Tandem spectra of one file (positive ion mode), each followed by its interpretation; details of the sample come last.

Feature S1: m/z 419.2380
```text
    374.1223; 57
    357.2014; 563 = C17H29N2O6+ (loss of C2H6O2)
    339.1906; 53 = C17H27N2O5+ (loss of C2H8O3)
    317.2071; 117 = C15H29N2O5+
    273.1801; 95 = C13H25N2O4+
    255.1697; 218 = C13H23N2O3+
    228.1589; 107 = C12H22NO3+
    224.1641; 65 = C13H22NO2+
    184.1328; 61 = C10H18NO2+
    183.1489; 243 = C10H19N2O+
    168.1379; 108 = C10H18NO+
    140.1431; 203 = C9H18N+
    140.1068; 128 = C8H14NO+
    129.0543; 1000 = C6H9O3+
    113.0595; 917 = C6H9O2+
    98.0962; 56 = C6H12N+
    88.0392; 160 = C3H6NO2+
    85.0283; 70 = C4H5O2+
```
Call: Ion C19H35N2O8+, likely [M+H]+ of C19H34N2O8; structure open. Retention time: 3.1 min.

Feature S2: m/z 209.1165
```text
    209.1168; 183 = precursor
    135.0801; 1000 = C9H11O+ (loss of C3H6O2)
    119.0489; 15
    107.0489; 112 = C7H7O+
    95.0489; 14
```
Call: Composition C12H17O3+; not identified further. Retention time: 3.1 min.

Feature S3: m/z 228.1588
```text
    228.1589; 698 = precursor
    210.1480; 48 = C12H20NO2+ (loss of H2O)
    184.1328; 1000 = C10H18NO2+ (loss of C2H4O)
    182.1535; 116 = C11H20NO+ (loss of CH2O2)
    168.1378; 45 = C10H18NO+ (loss of C2H4O2)
    166.1223; 300 = C10H16NO+ (loss of C2H6O2)
    142.0858; 97 = C7H12NO2+ (loss of C5H10O)
    141.1270; 84 = C9H17O+ (loss of C3H5NO2)
    140.1430; 492 = C9H18N+ (loss of C3H4O3)
    138.1274; 50 = C9H16N+ (loss of C3H6O3)
    128.0702; 79 = C6H10NO2+
    123.1165; 158 = C9H15+
    110.0600; 43 = C6H8NO+
    98.0962; 58 = C6H12N+
    97.1010; 211 = C7H13+
    88.0391; 50 = C3H6NO2+
    84.0807; 101 = C5H10N+
    81.0699; 62 = C6H9+
```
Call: Composition C12H22NO3+; not identified further. Retention time: 3.2 min.

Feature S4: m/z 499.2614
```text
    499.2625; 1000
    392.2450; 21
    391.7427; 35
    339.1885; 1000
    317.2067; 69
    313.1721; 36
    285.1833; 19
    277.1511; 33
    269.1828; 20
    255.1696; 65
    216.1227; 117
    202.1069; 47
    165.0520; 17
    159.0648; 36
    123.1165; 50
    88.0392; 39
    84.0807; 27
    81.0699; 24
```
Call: Unassigned. Retention time: 3.2 min.

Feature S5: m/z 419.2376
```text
    401.1504; 167
    357.2012; 170 = C17H29N2O6+ (loss of C2H6O2)
    317.2063; 213 = C15H29N2O5+
    311.1184; 96
    283.1239; 127
    273.1801; 594 = C13H25N2O4+
    255.1697; 508 = C13H23N2O3+
    229.1903; 91 = C12H25N2O2+
    219.0567; 182
    183.1489; 154 = C10H19N2O+
    168.1380; 369 = C10H18NO+
    140.1430; 130 = C9H18N+
    140.1066; 77 = C8H14NO+
    129.0543; 1000 = C6H9O3+
    113.0594; 443 = C6H9O2+
    98.0963; 71 = C6H12N+
    88.0392; 163 = C3H6NO2+
    87.0440; 300 = C4H7O2+
```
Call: Ion C19H35N2O8+, likely [M+H]+ of C19H34N2O8; structure open. Retention time: 3.2 min.

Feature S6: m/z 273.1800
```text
    273.1799; 312 = precursor
    255.1696; 129 = C13H23N2O3+ (loss of H2O)
    229.1904; 106 = C12H25N2O2+ (loss of CO2)
    229.1549; 55 = C11H21N2O3+ (loss of C2H4O)
    212.1640; 56 = C12H22NO2+ (loss of CH3NO2)
    211.1436; 75 = C11H19N2O2+ (loss of C2H6O2)
    185.1643; 103 = C10H21N2O+ (loss of C3H4O3)
    183.1487; 76 = C10H19N2O+ (loss of C3H6O3)
    168.1379; 1000 = C10H18NO+
    151.1113; 51 = C10H15O+
    140.1430; 45 = C9H18N+
    126.1273; 70 = C8H16N+
    126.0910; 91 = C7H12NO+
    123.1165; 38
    112.1118; 61 = C7H14N+
    112.0754; 145 = C6H10NO+
    98.0962; 169 = C6H12N+
    88.0391; 41 = C3H6NO2+
```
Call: Composition C13H25N2O4+; not identified further. Retention time: 3.2 min.

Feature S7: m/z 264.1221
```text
    264.1205; 43 = precursor
    246.1121; 36
    202.1064; 51
    194.0808; 1000 = C10H12NO3+ (loss of C4H6O)
    193.1370; 49
    192.0646; 53 = C10H10NO3+ (loss of C4H8O)
    178.0859; 433 = C10H12NO2+ (loss of C4H6O2)
    166.0495; 188 = C8H8NO3+ (loss of C6H10O)
    159.1165; 124 = C12H15+
    150.0547; 44 = C8H8NO2+
    148.0386; 58 = C8H6NO2+
    123.1164; 55 = C9H15+
    122.0598; 485 = C7H8NO+
    106.0496; 70 = C3H8NO3+
    102.0911; 77 = C5H12NO+
    94.0650; 39
    88.0391; 55 = C3H6NO2+
    81.0698; 44 = C6H9+
```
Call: Composition C14H18NO4+; not identified further. Retention time: 3.2 min.

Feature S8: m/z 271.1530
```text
    271.1531; 220 = precursor
    253.1427; 320 = C14H21O4+ (loss of H2O)
    225.1480; 417 = C13H21O3+ (loss of CH2O2)
    169.1219; 66 = C10H17O2+
    157.0492; 45 = C7H9O4+
    151.1114; 320 = C10H15O+
    133.1007; 34
    131.0335; 100 = C5H7O4+
    123.1164; 1000 = C9H15+
    123.0804; 33
    111.0801; 28
    109.1009; 190 = C8H13+
    109.0645; 48 = C7H9O+
    107.0852; 43 = C8H11+
    99.0438; 30
    95.0853; 29
    85.0283; 35
    81.0698; 106 = C6H9+
```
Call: Composition C14H23O5+; not identified further. Retention time: 3.2 min.

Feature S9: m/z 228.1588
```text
    228.1590; 823 = precursor
    184.1328; 1000 = C10H18NO2+ (loss of C2H4O)
    182.1535; 41 = C11H20NO+ (loss of CH2O2)
    166.1223; 477 = C10H16NO+ (loss of C2H6O2)
    142.0860; 117 = C7H12NO2+ (loss of C5H10O)
    140.1430; 449 = C9H18N+ (loss of C3H4O3)
    138.1273; 34
    128.0703; 131 = C6H10NO2+
    123.1165; 138 = C9H15+
    121.1009; 41 = C9H13+
    110.0598; 80 = C6H8NO+
    102.0548; 39
    98.0962; 46 = C6H12N+
    97.1010; 243 = C7H13+
    96.0442; 105 = C5H6NO+
    88.0392; 47 = C3H6NO2+
    84.0807; 171 = C5H10N+
    81.0699; 40 = C6H9+
```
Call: Composition C12H22NO3+; not identified further. Retention time: 3.3 min.

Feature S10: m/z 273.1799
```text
    273.1802; 402 = precursor
    255.1698; 151 = C13H23N2O3+ (loss of H2O)
    229.1904; 109 = C12H25N2O2+ (loss of CO2)
    229.1549; 79 = C11H21N2O3+ (loss of C2H4O)
    212.1640; 58 = C12H22NO2+ (loss of CH3NO2)
    211.1438; 54 = C11H19N2O2+ (loss of C2H6O2)
    185.1645; 129 = C10H21N2O+ (loss of C3H4O3)
    183.1488; 36
    168.1380; 1000 = C10H18NO+
    151.1115; 51 = C10H15O+
    144.0441; 54 = C9H6NO+
    140.1431; 39
    126.1275; 71 = C8H16N+
    126.0911; 119 = C7H12NO+
    112.1118; 46 = C7H14N+
    112.0755; 153 = C6H10NO+
    98.0963; 233 = C6H12N+
    83.0492; 41 = C5H7O+
```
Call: Composition C13H25N2O4+; not identified further. Retention time: 3.4 min.

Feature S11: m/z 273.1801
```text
    273.1798; 343 = precursor
    255.1696; 126 = C13H23N2O3+ (loss of H2O)
    229.1904; 186 = C12H25N2O2+ (loss of CO2)
    229.1553; 57
    212.1640; 107 = C12H22NO2+ (loss of CH3NO2)
    211.1438; 75 = C11H19N2O2+ (loss of C2H6O2)
    185.1643; 100 = C10H21N2O+ (loss of C3H4O3)
    183.1488; 67 = C10H19N2O+ (loss of C3H6O3)
    168.1379; 1000 = C10H18NO+
    151.1114; 55 = C10H15O+
    142.1587; 100 = C9H20N+
    140.1430; 53 = C9H18N+
    126.1274; 73 = C8H16N+
    126.0910; 100 = C7H12NO+
    112.1118; 60 = C7H14N+
    112.0754; 153 = C6H10NO+
    98.0962; 181 = C6H12N+
    88.0391; 63 = C3H6NO2+
```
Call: Composition C13H25N2O4+; not identified further. Retention time: 3.5 min.

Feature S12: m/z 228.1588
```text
    228.1590; 1000 = precursor
    186.1120; 76 = C9H16NO3+ (loss of C3H6)
    184.1328; 884 = C10H18NO2+ (loss of C2H4O)
    166.1223; 272 = C10H16NO+ (loss of C2H6O2)
    144.0649; 18
    142.0860; 237 = C7H12NO2+ (loss of C5H10O)
    140.1430; 443 = C9H18N+ (loss of C3H4O3)
    128.0703; 55 = C6H10NO2+
    123.1164; 117 = C9H15+
    110.0597; 33
    100.0390; 19
    98.0963; 59 = C6H12N+
    97.1010; 550 = C7H13+
    96.0441; 23
    88.0392; 31
    84.0808; 38 = C5H10N+
    83.0855; 18
    81.0699; 30
```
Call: Composition C12H22NO3+; not identified further. Retention time: 3.6 min.

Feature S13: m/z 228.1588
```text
    228.1589; 463 = precursor
    210.1483; 18
    184.1327; 234 = C10H18NO2+ (loss of C2H4O)
    172.0963; 24
    166.1223; 1000 = C10H16NO+ (loss of C2H6O2)
    140.1430; 95 = C9H18N+ (loss of C3H4O3)
    138.1273; 20
    128.0702; 137 = C6H10NO2+
    124.0754; 33
    123.1165; 91 = C9H15+
    114.0546; 25
    110.0598; 149 = C6H8NO+
    97.1010; 29
    97.0645; 17
    96.0441; 250 = C5H6NO+
    88.0391; 30
    84.0807; 190 = C5H10N+
    81.0698; 19
```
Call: Composition C12H22NO3+; not identified further. Retention time: 3.7 min.

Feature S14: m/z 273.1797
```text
    273.1797; 255 = precursor
    255.1693; 111 = C13H23N2O3+ (loss of H2O)
    229.1901; 100 = C12H25N2O2+ (loss of CO2)
    229.1547; 49 = C11H21N2O3+ (loss of C2H4O)
    212.1638; 48 = C12H22NO2+ (loss of CH3NO2)
    211.1433; 84 = C11H19N2O2+ (loss of C2H6O2)
    185.1641; 90 = C10H21N2O+ (loss of C3H4O3)
    183.1485; 88 = C10H19N2O+ (loss of C3H6O3)
    168.1377; 1000 = C10H18NO+
    151.1112; 59 = C10H15O+
    140.1428; 51 = C9H18N+
    126.1272; 74 = C8H16N+
    126.0909; 102 = C7H12NO+
    123.1163; 40 = C9H15+
    112.1116; 74 = C7H14N+
    112.0753; 167 = C6H10NO+
    98.0961; 171 = C6H12N+
    88.0390; 46 = C3H6NO2+
```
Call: Composition C13H25N2O4+; not identified further. Retention time: 3.7 min.

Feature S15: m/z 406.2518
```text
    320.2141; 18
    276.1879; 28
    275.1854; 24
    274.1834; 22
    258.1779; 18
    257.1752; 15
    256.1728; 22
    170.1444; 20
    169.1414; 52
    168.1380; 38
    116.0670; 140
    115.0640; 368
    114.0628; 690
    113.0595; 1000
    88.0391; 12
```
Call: Not annotated. Retention time: 3.7 min.

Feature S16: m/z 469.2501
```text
    469.2511; 1000 = precursor
    425.2613; 23 = C20H38N2NaO6+ (loss of CO2)
    383.2146; 435 = C17H32N2NaO6+ (loss of C4H6O2)
    381.2356; 50 = C18H34N2NaO5+ (loss of C3H4O3)
    339.1886; 7
    277.1513; 43 = C13H22N2NaO3+
    265.1618; 10
    264.1596; 6
    255.1701; 9
    160.1198; 12
    159.1165; 12
    129.0519; 24 = C4H10NaO3+
    113.0594; 104 = C6H9O2+
    106.0497; 24 = C3H8NO3+
    88.0392; 10
```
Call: Ion C21H38N2NaO8+, likely [M+Na]+ of C21H38N2O8; structure open. Class: Carboxylic acids and derivatives. Retention time: 3.8 min.

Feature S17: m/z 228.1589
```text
    228.1590; 802 = precursor
    184.1330; 663 = C10H18NO2+ (loss of C2H4O)
    175.1477; 44
    166.1224; 816 = C10H16NO+ (loss of C2H6O2)
    142.0861; 154 = C7H12NO2+ (loss of C5H10O)
    140.1431; 357 = C9H18N+ (loss of C3H4O3)
    128.0702; 63 = C6H10NO2+
    123.1165; 318 = C9H15+
    121.1007; 24
    110.0598; 98 = C6H8NO+
    109.1008; 51 = C8H13+
    98.0962; 46 = C6H12N+
    98.0598; 23
    97.1010; 274 = C7H13+
    96.0442; 1000 = C5H6NO+
    95.0852; 65 = C7H11+
    84.0808; 124 = C5H10N+
    81.0698; 73 = C6H9+
```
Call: Ion C12H22NO3+, likely [M+H]+ of C12H21NO3; structure open. Retention time: 3.9 min.

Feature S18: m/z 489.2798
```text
    395.3012; 165
    372.0254; 174
    273.1801; 445 = C13H25N2O4+
    257.1765; 119
    255.1697; 1000 = C13H23N2O3+
    245.1716; 159
    229.1909; 203 = C12H25N2O2+
    217.1070; 756 = C10H17O5+
    215.0916; 234 = C10H15O5+
    212.1649; 140 = C12H22NO2+
    199.0962; 565 = C10H15O4+
    185.1645; 259 = C10H21N2O+
    171.1015; 114 = C9H15O3+
    168.1380; 303 = C10H18NO+
    155.0693; 154 = C8H11O3+
    127.0750; 274 = C7H11O2+
    113.0595; 272 = C6H9O2+
    88.0393; 451 = C3H6NO2+
```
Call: Ion C23H41N2O9+, likely [M+H]+ of C23H40N2O9; structure open. Retention time: 3.9 min.

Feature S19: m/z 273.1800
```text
    273.1797; 340 = precursor
    255.1699; 99 = C13H23N2O3+ (loss of H2O)
    229.1905; 144 = C12H25N2O2+ (loss of CO2)
    229.1545; 50 = C11H21N2O3+ (loss of C2H4O)
    212.1640; 74 = C12H22NO2+ (loss of CH3NO2)
    211.1433; 85 = C11H19N2O2+ (loss of C2H6O2)
    202.0576; 182
    201.0540; 74
    185.1643; 86 = C10H21N2O+ (loss of C3H4O3)
    183.1487; 82 = C10H19N2O+ (loss of C3H6O3)
    168.1379; 1000 = C10H18NO+
    151.1114; 54 = C10H15O+
    142.1588; 48 = C9H20N+
    126.1276; 50 = C8H16N+
    126.0911; 80 = C7H12NO+
    112.1118; 65 = C7H14N+
    112.0754; 133 = C6H10NO+
    98.0962; 128 = C6H12N+
```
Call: Composition C13H25N2O4+; not identified further. Retention time: 3.9 min.

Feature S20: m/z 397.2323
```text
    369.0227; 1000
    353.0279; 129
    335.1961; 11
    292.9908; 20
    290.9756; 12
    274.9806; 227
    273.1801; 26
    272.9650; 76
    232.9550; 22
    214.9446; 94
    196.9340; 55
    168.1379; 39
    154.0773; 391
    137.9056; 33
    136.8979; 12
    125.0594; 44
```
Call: Unassigned. Retention time: 3.9 min.

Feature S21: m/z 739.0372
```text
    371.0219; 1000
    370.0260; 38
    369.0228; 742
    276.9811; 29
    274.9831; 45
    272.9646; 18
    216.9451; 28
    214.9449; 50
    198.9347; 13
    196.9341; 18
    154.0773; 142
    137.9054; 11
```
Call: Unknown. Retention time: 4.0 min.

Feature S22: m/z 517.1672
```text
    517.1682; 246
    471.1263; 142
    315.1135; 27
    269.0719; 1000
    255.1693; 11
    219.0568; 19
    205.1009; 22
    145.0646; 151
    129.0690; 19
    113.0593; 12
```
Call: Not annotated. Retention time: 4.1 min.

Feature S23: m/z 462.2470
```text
    427.2104; 24
    277.1424; 163 = C16H21O4+
    209.1167; 714 = C12H17O3+
    191.1060; 45 = C12H15O2+
    173.0957; 145 = C12H13O+
    161.0957; 22
    143.0699; 1000 = C7H11O3+
    135.0800; 419 = C9H11O+
    107.0488; 23
    87.0439; 43 = C4H7O2+
```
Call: Ion C25H36NO7+, likely [M+NH4]+ of C25H32O7; structure open. Class: Benzene and substituted derivatives. Retention time: 4.1 min.
Chance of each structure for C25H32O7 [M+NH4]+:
  C=C(C)C(=O)OCC(O)COc1ccc(C(C)(C)c2ccc(OCC(O)CO)cc2)cc1 (in silico) (0.23)
  other (0.77)

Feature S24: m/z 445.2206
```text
    277.1422; 35
    209.1165; 541 = C12H17O3+
    191.1059; 47 = C12H15O2+
    173.0955; 164 = C12H13O+
    161.0956; 32
    143.0698; 1000 = C7H11O3+
    135.0799; 718 = C9H11O+
    107.0487; 64 = C7H7O+
    87.0438; 72 = C4H7O2+
```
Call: Ion C25H33O7+, likely [M+H]+ of C25H32O7; structure open. Class: Benzene and substituted derivatives. Retention time: 4.1 min.
Chance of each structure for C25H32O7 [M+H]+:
  C=C(C)C(=O)OCC(O)COc1ccc(C(C)(C)c2ccc(OCC(O)CO)cc2)cc1 (in silico) (0.19)
  CC=CC(=O)OCC(O)COc1ccc(C(C)(C)c2ccc(OCC(O)CO)cc2)cc1 (in silico) (0.03)
  other (0.78)

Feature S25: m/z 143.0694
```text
    143.0700; 1000 = precursor
    126.0545; 15
    102.0548; 14
    102.0337; 11
    98.0598; 54
    97.0284; 14
    88.0230; 382
    87.0439; 313 = C4H7O2+ (loss of C3H4O)
    79.0179; 885 = C5H3O+ (loss of C2H8O2)
```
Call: Composition C7H11O3+; not identified further. May be an in-source fragment. Retention time: 4.1 min.

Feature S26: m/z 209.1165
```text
    209.1169; 179 = precursor
    135.0801; 1000 = C9H11O+ (loss of C3H6O2)
    107.0489; 112 = C7H7O+
    95.0490; 15
```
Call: Composition C12H17O3+; not identified further. Retention time: 4.1 min.

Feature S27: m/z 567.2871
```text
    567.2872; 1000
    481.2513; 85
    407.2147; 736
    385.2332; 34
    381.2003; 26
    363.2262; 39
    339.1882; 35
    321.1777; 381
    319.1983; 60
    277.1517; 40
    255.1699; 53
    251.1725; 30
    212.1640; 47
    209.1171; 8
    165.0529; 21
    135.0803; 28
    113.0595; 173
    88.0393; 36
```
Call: Unassigned. Retention time: 4.2 min.

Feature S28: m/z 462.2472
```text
    427.2085; 22
    277.1427; 144 = C16H21O4+
    255.1696; 24
    209.1169; 659 = C12H17O3+
    191.1062; 73 = C12H15O2+
    173.0957; 179 = C12H13O+
    161.0954; 45 = C11H13O+
    143.0700; 1000 = C7H11O3+
    135.0801; 463 = C9H11O+
    119.0489; 18
    113.0596; 13
    107.0490; 30
    87.0440; 51 = C4H7O2+
```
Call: Ion C25H36NO7+, likely [M+NH4]+ of C25H32O7; structure open. Class: Benzene and substituted derivatives. Retention time: 4.2 min.
Chance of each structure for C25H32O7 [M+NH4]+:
  C=C(C)C(=O)OCC(O)COc1ccc(C(C)(C)c2ccc(OCC(O)CO)cc2)cc1 (in silico) (0.23)
  other (0.77)

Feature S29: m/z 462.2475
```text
    209.1167; 270 = C12H17O3+
    191.1061; 220 = C12H15O2+
    173.0957; 64 = C12H13O+
    161.0957; 1000 = C11H13O+
    149.0594; 162 = C9H9O2+
    145.0645; 14
    143.0700; 17
    135.0800; 14
    131.0488; 79 = C9H7O+
    119.0489; 755 = C8H7O+
    113.0594; 25
    91.0540; 47 = C7H7+
```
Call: Ion C25H36NO7+, likely [M+NH4]+ of C25H32O7; structure open. Retention time: 4.4 min.

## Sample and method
Source: Homo sapiens
Instrument: Q Exactive
Study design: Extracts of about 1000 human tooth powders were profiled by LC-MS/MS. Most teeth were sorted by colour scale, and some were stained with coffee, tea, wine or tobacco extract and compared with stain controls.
Extract: methanol-water (1:1)
Material: tooth powder
Method: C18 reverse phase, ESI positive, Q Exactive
Clinical group: no disease reported
Project: phase2 1000 teeth
